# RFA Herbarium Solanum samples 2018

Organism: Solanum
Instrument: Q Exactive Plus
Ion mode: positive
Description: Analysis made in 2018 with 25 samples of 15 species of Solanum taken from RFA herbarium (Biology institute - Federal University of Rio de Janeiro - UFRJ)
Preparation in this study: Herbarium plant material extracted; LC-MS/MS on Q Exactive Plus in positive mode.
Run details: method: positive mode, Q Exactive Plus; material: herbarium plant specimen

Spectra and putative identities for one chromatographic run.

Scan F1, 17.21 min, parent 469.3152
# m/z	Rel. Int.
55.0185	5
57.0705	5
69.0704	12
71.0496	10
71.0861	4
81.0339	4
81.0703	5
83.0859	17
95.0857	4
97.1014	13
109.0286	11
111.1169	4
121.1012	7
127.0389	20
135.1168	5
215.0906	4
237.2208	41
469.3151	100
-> Ion formula C26H45O7+; adduct and structure open. Confidence 0.95.
Peaks: 469.3151 = precursor | 237.2208 = C16H29O+ | 215.0906 = C10H15O5+ | 135.1168 = C10H15+ | 127.0389 = C6H7O3+ | 121.1012 = C9H13+ | 111.1169 = C8H15+ | 109.0286 = C6H5O2+ | 97.1014 = C7H13+ | 95.0857 = C7H11+ | 83.0859 = C6H11+ | 81.0703 = C6H9+ | 81.0339 = C5H5O+ | 71.0861 = C5H11+ | 71.0496 = C4H7O+ | 69.0704 = C5H9+ | 57.0705 = C4H9+ | 55.0185 = C3H3O+

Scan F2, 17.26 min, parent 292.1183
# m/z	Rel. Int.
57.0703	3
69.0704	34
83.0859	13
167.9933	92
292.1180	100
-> Likely formula C16H21NS2 ([M+H]+, ion C16H22NS2+). Likely class: Benzothiazoles. Confidence 0.91.
Peaks: 292.1180 = precursor | 167.9933 = C7H6NS2+ | 83.0859 = C6H11+ | 69.0704 = C5H9+

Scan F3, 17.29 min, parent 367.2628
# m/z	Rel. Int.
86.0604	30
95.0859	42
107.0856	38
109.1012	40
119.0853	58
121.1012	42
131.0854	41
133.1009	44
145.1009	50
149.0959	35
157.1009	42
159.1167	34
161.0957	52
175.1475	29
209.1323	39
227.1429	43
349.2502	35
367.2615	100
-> Ion formula C25H35O2+; adduct and structure open. Likely class: Prenol lipids. Confidence 0.99.
Ranked candidates: CC(C=O)=CC=CC=C(C)C=CC=C(C)C=CC1C(C)=CC(O)CC1(C)C as [M+H]+, p=0.19 | CC(C=O)=CC=CC=C(C)C=CC=C(C)C=CC1(O)C(C)(C)CCCC1(C)O as [M+H-H2O]+, p=0.08 | something else, p=0.73
Peaks: 367.2615 = precursor | 227.1429 = C16H19O+ | 209.1323 = C16H17+ | 175.1475 = C13H19+ | 161.0957 = C11H13O+ | 159.1167 = C12H15+ | 157.1009 = C12H13+ | 149.0959 = C10H13O+ | 145.1009 = C11H13+ | 133.1009 = C10H13+ | 131.0854 = C10H11+ | 121.1012 = C9H13+ | 119.0853 = C9H11+ | 109.1012 = C8H13+ | 107.0856 = C8H11+ | 95.0859 = C7H11+

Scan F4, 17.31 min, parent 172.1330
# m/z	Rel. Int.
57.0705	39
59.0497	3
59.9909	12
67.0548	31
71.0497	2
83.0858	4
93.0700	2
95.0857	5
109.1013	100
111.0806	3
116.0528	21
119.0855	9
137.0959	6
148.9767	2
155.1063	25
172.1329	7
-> Ion formula C9H18NO2+; adduct and structure open. Confidence 1.00.
Peaks: 172.1329 = precursor | 155.1063 = C9H15O2+ (loss of NH3) | 137.0959 = C9H13O+ (loss of H2O + NH3) | 119.0855 = C9H11+ (loss of 2 H2O + NH3) | 109.1013 = C8H13+ (loss of CH5NO2) | 95.0857 = C7H11+ (loss of C2H7NO2) | 67.0548 = C5H7+ | 57.0705 = C4H9+

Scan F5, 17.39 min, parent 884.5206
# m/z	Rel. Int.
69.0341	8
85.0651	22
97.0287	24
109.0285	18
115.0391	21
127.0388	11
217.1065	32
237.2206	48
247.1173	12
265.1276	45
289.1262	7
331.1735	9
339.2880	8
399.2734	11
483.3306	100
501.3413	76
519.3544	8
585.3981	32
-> Likely formula C42H74O18 ([M+NH4]+, ion C42H78NO18+). Confidence 0.94.
Peaks: 585.3981 = C32H57O9+ | 501.3413 = C27H49O8+ | 483.3306 = C27H47O7+ | 399.2734 = C22H39O6+ | 265.1276 = C11H21O7+ | 247.1173 = C11H19O6+ | 237.2206 = C16H29O+ | 217.1065 = C10H17O5+ | 127.0388 = C6H7O3+ | 115.0391 = C5H7O3+ | 109.0285 = C6H5O2+ | 97.0287 = C5H5O2+ | 85.0651 = C5H9O+ | 69.0341 = C4H5O+

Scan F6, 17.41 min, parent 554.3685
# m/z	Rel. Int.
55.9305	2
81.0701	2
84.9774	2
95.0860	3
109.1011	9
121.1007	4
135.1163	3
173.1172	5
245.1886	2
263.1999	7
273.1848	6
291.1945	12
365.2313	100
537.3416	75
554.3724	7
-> Tentative composition C30H52NO8+. Confidence 0.60.
Peaks: 554.3724 = precursor | 537.3416 = C30H49O8+ (loss of NH3) | 365.2313 = C21H33O5+ | 291.1945 = C18H27O3+ | 273.1848 = C18H25O2+ | 263.1999 = C17H27O2+ | 173.1172 = C9H17O3+ | 121.1007 = C9H13+ | 109.1011 = C8H13+

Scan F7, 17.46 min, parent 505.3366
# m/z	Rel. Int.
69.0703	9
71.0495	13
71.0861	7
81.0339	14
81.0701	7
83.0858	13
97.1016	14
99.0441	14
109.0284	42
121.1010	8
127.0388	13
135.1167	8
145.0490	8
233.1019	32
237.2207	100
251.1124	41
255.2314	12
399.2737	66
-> Tentative composition C26H49O9+. Confidence 0.63.
Peaks: 399.2737 = C22H39O6+ | 255.2314 = C16H31O2+ | 251.1124 = C10H19O7+ | 237.2207 = C16H29O+ | 233.1019 = C10H17O6+ | 145.0490 = C6H9O4+ | 135.1167 = C10H15+ | 127.0388 = C6H7O3+ | 121.1010 = C9H13+ | 109.0284 = C6H5O2+ | 99.0441 = C5H7O2+ | 97.1016 = C7H13+ | 83.0858 = C6H11+ | 81.0701 = C6H9+ | 81.0339 = C5H5O+ | 71.0861 = C5H11+ | 71.0495 = C4H7O+ | 69.0703 = C5H9+

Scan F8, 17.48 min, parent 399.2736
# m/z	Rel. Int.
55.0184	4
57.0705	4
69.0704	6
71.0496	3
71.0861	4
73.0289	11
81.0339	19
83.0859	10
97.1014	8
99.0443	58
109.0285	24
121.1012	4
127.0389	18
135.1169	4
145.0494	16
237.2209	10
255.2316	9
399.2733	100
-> Tentative composition C22H39O6+. Confidence 0.70. May be an in-source fragment of F7.
Peaks: 399.2733 = precursor | 255.2316 = C16H31O2+ | 237.2209 = C16H29O+ | 145.0494 = C6H9O4+ | 135.1169 = C10H15+ | 127.0389 = C6H7O3+ | 121.1012 = C9H13+ | 109.0285 = C6H5O2+ | 99.0443 = C5H7O2+ | 97.1014 = C7H13+ | 83.0859 = C6H11+ | 81.0339 = C5H5O+ | 73.0289 = C3H5O2+ | 71.0861 = C5H11+ | 71.0496 = C4H7O+ | 69.0704 = C5H9+ | 57.0705 = C4H9+ | 55.0184 = C3H3O+

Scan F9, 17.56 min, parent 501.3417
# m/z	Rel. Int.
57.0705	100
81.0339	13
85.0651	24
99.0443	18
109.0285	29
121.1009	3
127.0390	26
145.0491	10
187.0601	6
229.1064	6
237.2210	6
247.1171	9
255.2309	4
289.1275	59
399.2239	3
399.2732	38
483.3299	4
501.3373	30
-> Ion formula C27H49O8+; adduct and structure open. Likely class: Fatty Acyls. Confidence 0.92.
Peaks: 501.3373 = precursor | 483.3299 = C27H47O7+ (loss of H2O) | 399.2732 = C22H39O6+ | 289.1275 = C13H21O7+ | 247.1171 = C11H19O6+ | 237.2210 = C16H29O+ | 229.1064 = C11H17O5+ | 187.0601 = C8H11O5+ | 145.0491 = C6H9O4+ | 127.0390 = C6H7O3+ | 109.0285 = C6H5O2+ | 99.0443 = C5H7O2+ | 85.0651 = C5H9O+ | 81.0339 = C5H5O+ | 57.0705 = C4H9+

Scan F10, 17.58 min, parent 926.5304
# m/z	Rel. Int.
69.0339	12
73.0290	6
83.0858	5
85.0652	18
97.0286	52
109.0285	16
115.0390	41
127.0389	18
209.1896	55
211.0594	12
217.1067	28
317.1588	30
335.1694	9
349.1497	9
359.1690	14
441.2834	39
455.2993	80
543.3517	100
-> Likely formula C44H76O19 ([M+NH4]+, ion C44H80NO19+). Confidence 0.94.
Peaks: 543.3517 = C29H51O9+ | 455.2993 = C25H43O7+ | 441.2834 = C24H41O7+ | 359.1690 = C17H27O8+ | 349.1497 = C15H25O9+ | 335.1694 = C15H27O8+ | 317.1588 = C15H25O7+ | 217.1067 = C10H17O5+ | 211.0594 = C10H11O5+ | 209.1896 = C14H25O+ | 127.0389 = C6H7O3+ | 115.0390 = C5H7O3+ | 109.0285 = C6H5O2+ | 97.0286 = C5H5O2+ | 85.0652 = C5H9O+ | 83.0858 = C6H11+ | 73.0290 = C3H5O2+ | 69.0339 = C4H5O+

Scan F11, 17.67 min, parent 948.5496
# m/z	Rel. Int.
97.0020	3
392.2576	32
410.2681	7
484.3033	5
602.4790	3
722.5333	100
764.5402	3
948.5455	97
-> Unassigned.

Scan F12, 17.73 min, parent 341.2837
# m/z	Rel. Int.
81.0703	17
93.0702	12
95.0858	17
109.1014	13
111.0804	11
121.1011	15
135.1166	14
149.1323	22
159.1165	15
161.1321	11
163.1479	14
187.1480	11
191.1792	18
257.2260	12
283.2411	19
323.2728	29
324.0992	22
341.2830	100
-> Ion formula C24H37O+; adduct and structure open. Confidence 0.99.
Peaks: 341.2830 = precursor | 323.2728 = C24H35+ (loss of H2O) | 283.2411 = C21H31+ (loss of C3H6O) | 257.2260 = C19H29+ (loss of C5H8O) | 191.1792 = C14H23+ | 187.1480 = C14H19+ | 163.1479 = C12H19+ | 161.1321 = C12H17+ | 159.1165 = C12H15+ | 149.1323 = C11H17+ | 135.1166 = C10H15+ | 121.1011 = C9H13+ | 111.0804 = C7H11O+ | 109.1014 = C8H13+ | 95.0858 = C7H11+ | 93.0702 = C7H9+ | 81.0703 = C6H9+

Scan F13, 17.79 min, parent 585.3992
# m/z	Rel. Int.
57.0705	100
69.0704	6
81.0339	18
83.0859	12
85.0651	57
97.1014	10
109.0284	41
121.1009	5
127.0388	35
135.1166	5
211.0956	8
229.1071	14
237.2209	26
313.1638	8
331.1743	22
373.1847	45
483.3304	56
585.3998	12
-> Ion formula C32H57O9+; adduct and structure open. Likely class: Saccharolipids. Confidence 0.96.
Peaks: 585.3998 = precursor | 483.3304 = C27H47O7+ | 373.1847 = C18H29O8+ | 331.1743 = C16H27O7+ | 313.1638 = C16H25O6+ | 237.2209 = C16H29O+ | 229.1071 = C11H17O5+ | 211.0956 = C11H15O4+ | 135.1166 = C10H15+ | 127.0388 = C6H7O3+ | 121.1009 = C9H13+ | 109.0284 = C6H5O2+ | 97.1014 = C7H13+ | 85.0651 = C5H9O+ | 83.0859 = C6H11+ | 81.0339 = C5H5O+ | 69.0704 = C5H9+ | 57.0705 = C4H9+

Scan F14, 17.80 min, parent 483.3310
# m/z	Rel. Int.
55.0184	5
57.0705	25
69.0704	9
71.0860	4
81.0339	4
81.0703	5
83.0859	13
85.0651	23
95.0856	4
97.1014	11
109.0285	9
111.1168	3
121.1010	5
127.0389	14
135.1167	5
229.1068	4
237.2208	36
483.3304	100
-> Ion formula C27H47O7+; adduct and structure open. Confidence 0.95. Possibly an in-source product of F13.
Peaks: 483.3304 = precursor | 237.2208 = C16H29O+ | 229.1068 = C11H17O5+ | 135.1167 = C10H15+ | 127.0389 = C6H7O3+ | 121.1010 = C9H13+ | 111.1168 = C8H15+ | 109.0285 = C6H5O2+ | 97.1014 = C7H13+ | 95.0856 = C7H11+ | 85.0651 = C5H9O+ | 83.0859 = C6H11+ | 81.0703 = C6H9+ | 81.0339 = C5H5O+ | 71.0860 = C5H11+ | 69.0704 = C5H9+ | 57.0705 = C4H9+ | 55.0184 = C3H3O+

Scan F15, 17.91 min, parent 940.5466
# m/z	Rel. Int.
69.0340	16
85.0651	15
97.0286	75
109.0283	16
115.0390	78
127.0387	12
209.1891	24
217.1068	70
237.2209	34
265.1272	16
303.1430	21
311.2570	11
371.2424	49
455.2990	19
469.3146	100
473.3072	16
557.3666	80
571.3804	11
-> Likely formula C45H78O19 ([M+NH4]+, ion C45H82NO19+). Confidence 0.91.
Peaks: 557.3666 = C30H53O9+ | 473.3072 = C35H39N+• | 469.3146 = C26H45O7+ | 455.2990 = C25H43O7+ | 371.2424 = C20H35O6+ | 311.2570 = C19H35O3+ | 303.1430 = C14H23O7+ | 265.1272 = C11H21O7+ | 237.2209 = C16H29O+ | 217.1068 = C10H17O5+ | 209.1891 = C14H25O+ | 127.0387 = C6H7O3+ | 115.0390 = C5H7O3+ | 109.0283 = C6H5O2+ | 97.0286 = C5H5O2+ | 85.0651 = C5H9O+ | 69.0340 = C4H5O+

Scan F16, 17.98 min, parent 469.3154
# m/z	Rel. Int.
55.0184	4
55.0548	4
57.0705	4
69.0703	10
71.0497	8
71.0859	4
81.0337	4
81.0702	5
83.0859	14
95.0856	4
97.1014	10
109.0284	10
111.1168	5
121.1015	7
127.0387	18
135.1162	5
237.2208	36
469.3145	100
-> Ion formula C26H45O7+; adduct and structure open. Confidence 0.95.
Peaks: 469.3145 = precursor | 237.2208 = C16H29O+ | 135.1162 = C10H15+ | 127.0387 = C6H7O3+ | 121.1015 = C9H13+ | 111.1168 = C8H15+ | 109.0284 = C6H5O2+ | 97.1014 = C7H13+ | 95.0856 = C7H11+ | 83.0859 = C6H11+ | 81.0702 = C6H9+ | 81.0337 = C5H5O+ | 71.0859 = C5H11+ | 71.0497 = C4H7O+ | 69.0703 = C5H9+ | 57.0705 = C4H9+ | 55.0548 = C4H7+ | 55.0184 = C3H3O+

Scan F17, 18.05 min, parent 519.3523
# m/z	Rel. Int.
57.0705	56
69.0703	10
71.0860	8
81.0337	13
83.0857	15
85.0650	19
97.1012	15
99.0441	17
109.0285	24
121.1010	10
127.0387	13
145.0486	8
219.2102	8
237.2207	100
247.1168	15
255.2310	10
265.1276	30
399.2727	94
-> Ion formula C27H51O9+; adduct and structure open. This ion alone may not settle the call. Confidence 0.91.
Peaks: 399.2727 = C22H39O6+ | 265.1276 = C11H21O7+ | 255.2310 = C16H31O2+ | 247.1168 = C11H19O6+ | 237.2207 = C16H29O+ | 219.2102 = C16H27+ | 145.0486 = C6H9O4+ | 127.0387 = C6H7O3+ | 121.1010 = C9H13+ | 109.0285 = C6H5O2+ | 99.0441 = C5H7O2+ | 97.1012 = C7H13+ | 85.0650 = C5H9O+ | 83.0857 = C6H11+ | 81.0337 = C5H5O+ | 71.0860 = C5H11+ | 69.0703 = C5H9+ | 57.0705 = C4H9+

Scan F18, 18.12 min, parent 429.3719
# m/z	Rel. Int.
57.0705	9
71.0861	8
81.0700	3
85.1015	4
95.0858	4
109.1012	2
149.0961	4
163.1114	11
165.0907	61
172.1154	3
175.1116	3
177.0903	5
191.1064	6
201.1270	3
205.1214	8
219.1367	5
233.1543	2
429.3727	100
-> Ion formula C29H49O2+; adduct and structure open. Likely class: Prenol lipids. Confidence 0.99.
Ranked candidates: Cc1c(C)c2c(c(C)c1O)C=CC(C)(CCCC(C)CCCC(C)CCCC(C)C)O2 as [M+H]+, p=0.12 | Tocopherylquinone, CC1=C(C)C(=O)C(CCC(C)(O)CCCC(C)CCCC(C)CCCC(C)C)=C(C)C1=O as [M+H-H2O]+, p=0.09 | Cc1c(C)c2c(c(C)c1O)CCC(C)(CCCC(C)CCCC(C)CCCC(C)(C)O)O2 as [M+H-H2O]+, p=0.04 | 13-hydroxy-alpha-tocopherol, Cc1c(C)c2c(c(C)c1O)CCC(C)(CCCC(C)CCCC(C)CCCC(C)CO)O2 as [M+H-H2O]+, p=0.03 | something else, p=0.72
Peaks: 429.3727 = precursor | 205.1214 = C13H17O2+ | 201.1270 = C14H17O+ | 191.1064 = C12H15O2+ | 177.0903 = C11H13O2+ | 175.1116 = C12H15O+ | 165.0907 = C10H13O2+ | 163.1114 = C11H15O+ | 149.0961 = C10H13O+ | 95.0858 = C7H11+ | 85.1015 = C6H13+ | 81.0700 = C6H9+ | 71.0861 = C5H11+ | 57.0705 = C4H9+

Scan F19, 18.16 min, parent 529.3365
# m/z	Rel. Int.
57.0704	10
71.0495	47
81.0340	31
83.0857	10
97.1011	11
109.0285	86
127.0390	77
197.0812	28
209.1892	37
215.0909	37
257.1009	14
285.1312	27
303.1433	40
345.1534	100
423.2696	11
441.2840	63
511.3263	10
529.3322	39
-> Ion formula C28H49O9+; adduct and structure open. Confidence 0.94.
Peaks: 529.3322 = precursor | 511.3263 = C28H47O8+ (loss of H2O) | 441.2840 = C24H41O7+ (loss of C4H8O2) | 345.1534 = C16H25O8+ | 303.1433 = C14H23O7+ | 257.1009 = C12H17O6+ | 215.0909 = C10H15O5+ | 209.1892 = C14H25O+ | 197.0812 = C10H13O4+ | 127.0390 = C6H7O3+ | 109.0285 = C6H5O2+ | 97.1011 = C7H13+ | 83.0857 = C6H11+ | 81.0340 = C5H5O+ | 71.0495 = C4H7O+ | 57.0704 = C4H9+

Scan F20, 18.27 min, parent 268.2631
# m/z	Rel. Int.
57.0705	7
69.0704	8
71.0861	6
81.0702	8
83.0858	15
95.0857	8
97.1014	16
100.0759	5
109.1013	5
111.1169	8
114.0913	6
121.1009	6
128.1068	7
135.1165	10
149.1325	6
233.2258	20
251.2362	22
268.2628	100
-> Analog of FA 18:1 amide; mass difference -14.0157, -CH2. Ion C17H34NO+, neutral C17H33NO. Suggests one CH2 fewer (demethylated form or lower homolog).
Peaks: 268.2628 = precursor | 251.2362 = C17H31O+ (loss of NH3) | 233.2258 = C17H29+ (loss of H2O + NH3) | 135.1165 = C10H15+ | 128.1068 = C7H14NO+ | 121.1009 = C9H13+ | 114.0913 = C6H12NO+ | 111.1169 = C8H15+ | 109.1013 = C8H13+ | 100.0759 = C5H10NO+ | 97.1014 = C7H13+ | 95.0857 = C7H11+ | 83.0858 = C6H11+ | 81.0702 = C6H9+ | 71.0861 = C5H11+ | 69.0704 = C5H9+ | 57.0705 = C4H9+

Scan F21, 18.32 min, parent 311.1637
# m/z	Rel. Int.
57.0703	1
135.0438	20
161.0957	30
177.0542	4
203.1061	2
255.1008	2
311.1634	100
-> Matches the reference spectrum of Avobenzone. Formula C20H22O3, ion [M+H]+, structure COc1ccc(C(=O)CC(=O)c2ccc(C(C)(C)C)cc2)cc1. (Linear 1,3-diarylpropanoids).
Peaks: 311.1634 = precursor | 255.1008 = C16H15O3+ (piece *c1ccc(C(=O)CC(=O)c2ccc(OC)cc2)cc1) | 203.1061 = C13H15O2+ (piece *C(=O)CC(=O)c1ccc(C(C)(C)C)cc1) | 177.0542 = C10H9O3+ (piece *C(=O)CC(=O)c1ccc(OC)cc1) | 161.0957 = C11H13O+ (piece *C(=O)c1ccc(C(C)(C)C)cc1) | 135.0438 = C8H7O2+ methylenedioxybenzyl or methoxybenzoyl

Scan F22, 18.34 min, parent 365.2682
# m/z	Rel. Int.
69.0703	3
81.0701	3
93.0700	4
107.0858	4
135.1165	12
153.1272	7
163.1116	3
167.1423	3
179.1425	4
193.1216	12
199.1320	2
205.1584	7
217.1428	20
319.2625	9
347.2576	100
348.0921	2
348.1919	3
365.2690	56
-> Ion formula C22H37O4+; adduct and structure open. Likely class: Fatty Acyls. Confidence 1.00.
Peaks: 365.2690 = precursor | 347.2576 = C22H35O3+ (loss of H2O) | 319.2625 = C21H35O2+ (loss of CH2O2) | 217.1428 = C11H21O4+ | 205.1584 = C14H21O+ | 193.1216 = C12H17O2+ | 179.1425 = C12H19O+ | 153.1272 = C10H17O+ | 135.1165 = C10H15+ | 107.0858 = C8H11+

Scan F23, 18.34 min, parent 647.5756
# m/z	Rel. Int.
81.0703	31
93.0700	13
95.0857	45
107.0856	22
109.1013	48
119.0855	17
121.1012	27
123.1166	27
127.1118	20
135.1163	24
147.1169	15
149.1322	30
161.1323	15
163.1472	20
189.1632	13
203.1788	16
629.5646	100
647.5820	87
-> Unassigned.

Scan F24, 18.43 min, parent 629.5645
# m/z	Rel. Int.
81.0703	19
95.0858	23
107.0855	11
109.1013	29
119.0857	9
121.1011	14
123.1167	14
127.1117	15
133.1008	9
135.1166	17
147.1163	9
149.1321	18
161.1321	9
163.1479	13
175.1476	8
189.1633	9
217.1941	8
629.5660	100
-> Best formula C45H72O as [M+H]+; not identified further.
Peaks: 629.5660 = precursor | 217.1941 = C16H25+ | 189.1633 = C14H21+ | 175.1476 = C13H19+ | 163.1479 = C12H19+ | 161.1321 = C12H17+ | 149.1321 = C11H17+ | 147.1163 = C11H15+ | 135.1166 = C10H15+ | 133.1008 = C10H13+ | 127.1117 = C8H15O+ | 123.1167 = C9H15+ | 121.1011 = C9H13+ | 119.0857 = C9H11+ | 109.1013 = C8H13+ | 107.0855 = C8H11+ | 95.0858 = C7H11+ | 81.0703 = C6H9+

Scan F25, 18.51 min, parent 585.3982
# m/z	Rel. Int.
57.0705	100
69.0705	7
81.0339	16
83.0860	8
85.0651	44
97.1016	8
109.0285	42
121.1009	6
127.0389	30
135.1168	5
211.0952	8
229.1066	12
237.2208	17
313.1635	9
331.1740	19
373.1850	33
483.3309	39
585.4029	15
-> Ion formula C32H57O9+; adduct and structure open. Likely class: Saccharolipids. Confidence 0.96.
Peaks: 585.4029 = precursor | 483.3309 = C27H47O7+ | 373.1850 = C18H29O8+ | 331.1740 = C16H27O7+ | 313.1635 = C16H25O6+ | 237.2208 = C16H29O+ | 229.1066 = C11H17O5+ | 135.1168 = C10H15+ | 127.0389 = C6H7O3+ | 121.1009 = C9H13+ | 109.0285 = C6H5O2+ | 97.1016 = C7H13+ | 85.0651 = C5H9O+ | 83.0860 = C6H11+ | 81.0339 = C5H5O+ | 69.0705 = C5H9+ | 57.0705 = C4H9+

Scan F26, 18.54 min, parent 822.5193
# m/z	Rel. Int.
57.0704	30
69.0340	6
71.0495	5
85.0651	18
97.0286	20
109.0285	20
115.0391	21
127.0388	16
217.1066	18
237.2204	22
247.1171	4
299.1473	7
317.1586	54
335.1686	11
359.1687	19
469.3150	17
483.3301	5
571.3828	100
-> Likely formula C41H72O15 ([M+NH4]+, ion C41H76NO15+). Confidence 0.96.
Peaks: 571.3828 = C31H55O9+ | 483.3301 = C27H47O7+ | 469.3150 = C26H45O7+ | 359.1687 = C17H27O8+ | 317.1586 = C15H25O7+ | 247.1171 = C11H19O6+ | 237.2204 = C16H29O+ | 217.1066 = C10H17O5+ | 127.0388 = C6H7O3+ | 115.0391 = C5H7O3+ | 109.0285 = C6H5O2+ | 97.0286 = C5H5O2+ | 85.0651 = C5H9O+ | 71.0495 = C4H7O+ | 69.0340 = C4H5O+ | 57.0704 = C4H9+

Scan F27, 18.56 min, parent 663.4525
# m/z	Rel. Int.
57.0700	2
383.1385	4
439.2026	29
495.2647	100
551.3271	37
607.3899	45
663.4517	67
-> C42H63O4P, seen as [M+H]+. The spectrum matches Tris(2,4-di-tert-butylphenyl)phosphate, CC(C)(C)c1ccc(OP(=O)(Oc2ccc(C(C)(C)C)cc2C(C)(C)C)Oc2ccc(C(C)(C)C)cc2C(C)(C)C)c(C(C)(C)C)c1 (MSI level 2). Belongs to Organic acids and derivatives / Organic phosphoric acids and derivatives.
Peaks: 663.4517 = precursor | 607.3899 = C38H56O4P+ (loss of C4H8) | 551.3271 = C34H48O4P+ | 495.2647 = C30H40O4P+ | 439.2026 = C26H32O4P+

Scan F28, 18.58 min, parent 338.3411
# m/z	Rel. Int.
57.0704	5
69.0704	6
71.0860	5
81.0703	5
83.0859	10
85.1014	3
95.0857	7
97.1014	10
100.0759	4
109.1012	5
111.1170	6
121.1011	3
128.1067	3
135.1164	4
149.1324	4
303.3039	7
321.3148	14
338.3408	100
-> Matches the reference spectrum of FA 22:1 amide: C22H43NO, ion [M+H]+. Double-bond position and branching are not determined. Class: fatty acid amide.
Peaks: 338.3408 = precursor | 321.3148 = C22H41O+ (loss of NH3) | 303.3039 = C22H39+ (loss of H2O + NH3) | 149.1324 = C11H17+ | 135.1164 = C10H15+ | 128.1067 = C7H14NO+ | 121.1011 = C9H13+ | 111.1170 = C8H15+ | 109.1012 = C8H13+ | 100.0759 = C5H10NO+ | 97.1014 = C7H13+ | 95.0857 = C7H11+ | 85.1014 = C6H13+ | 83.0859 = C6H11+ | 81.0703 = C6H9+ | 71.0860 = C5H11+ | 69.0704 = C5H9+ | 57.0704 = C4H9+

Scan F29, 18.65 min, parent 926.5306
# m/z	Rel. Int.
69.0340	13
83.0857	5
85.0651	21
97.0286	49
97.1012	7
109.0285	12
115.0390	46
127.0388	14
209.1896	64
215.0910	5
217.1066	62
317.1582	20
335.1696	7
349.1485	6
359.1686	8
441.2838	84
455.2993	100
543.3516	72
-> Likely formula C44H76O19 ([M+NH4]+, ion C44H80NO19+). Confidence 0.94.
Peaks: 543.3516 = C29H51O9+ | 455.2993 = C25H43O7+ | 441.2838 = C24H41O7+ | 349.1485 = C15H25O9+ | 335.1696 = C15H27O8+ | 217.1066 = C10H17O5+ | 215.0910 = C10H15O5+ | 209.1896 = C14H25O+ | 127.0388 = C6H7O3+ | 115.0390 = C5H7O3+ | 109.0285 = C6H5O2+ | 97.1012 = C7H13+ | 97.0286 = C5H5O2+ | 85.0651 = C5H9O+ | 83.0857 = C6H11+ | 69.0340 = C4H5O+
